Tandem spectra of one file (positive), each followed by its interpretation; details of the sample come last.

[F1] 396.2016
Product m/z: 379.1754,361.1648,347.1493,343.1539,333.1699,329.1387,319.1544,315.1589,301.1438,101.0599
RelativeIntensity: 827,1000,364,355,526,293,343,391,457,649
ion: C20H27O7+ loss of NH3,C20H25O6+ loss of H2O + NH3,C19H23O6+ loss of CH7NO,C20H23O5+ loss of 2 H2O + NH3,C19H25O5+ loss of CH5NO2,C19H21O5+ loss of CH9NO2,C18H23O5+ loss of C2H7NO2,C19H23O4+ loss of CH7NO3,C18H21O4+ loss of C2H9NO3,C5H9O2+
Annotation: C20H30NO7+; most likely C20H26O7 as [M+NH4]+. No structure assigned. (p = 0.96). RT 7.0 min.

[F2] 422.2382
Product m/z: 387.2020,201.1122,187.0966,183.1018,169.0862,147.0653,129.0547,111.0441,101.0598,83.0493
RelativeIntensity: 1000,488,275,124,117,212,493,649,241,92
ion: C19H31O8+ loss of H2O + NH3,C10H17O4+,C9H15O4+,C10H15O3+,C9H13O3+,C6H11O4+,C6H9O3+,C6H7O2+,C5H9O2+,C5H7O+
Annotation: C19H36NO9+; most likely C19H32O9 as [M+NH4]+. No structure assigned. (p = 0.99). RT 7.1 min.

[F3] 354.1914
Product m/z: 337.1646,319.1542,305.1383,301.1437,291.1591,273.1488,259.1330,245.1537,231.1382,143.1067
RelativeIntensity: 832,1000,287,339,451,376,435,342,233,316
ion: C18H25O6+ loss of NH3,C18H23O5+ loss of H2O + NH3,C17H21O5+ loss of CH7NO,C18H21O4+ loss of 2 H2O + NH3,C17H23O4+ loss of CH5NO2,C17H21O3+ loss of CH7NO3,C16H19O3+ loss of C2H9NO3,C16H21O2+,C15H19O2+,C8H15O2+
Annotation: C18H28NO6+; most likely C18H24O6 as [M+NH4]+. No structure assigned. (p = 0.97). RT 7.1 min.

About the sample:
Source given for the study: Ocean Environmental Samples
Instrument: Q Exactive
Study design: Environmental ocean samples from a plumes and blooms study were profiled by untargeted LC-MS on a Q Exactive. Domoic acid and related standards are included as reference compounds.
Method: Q Exactive LC-MS
Title: 220420 PlumesBlooms EnvMetabOrbi
Repository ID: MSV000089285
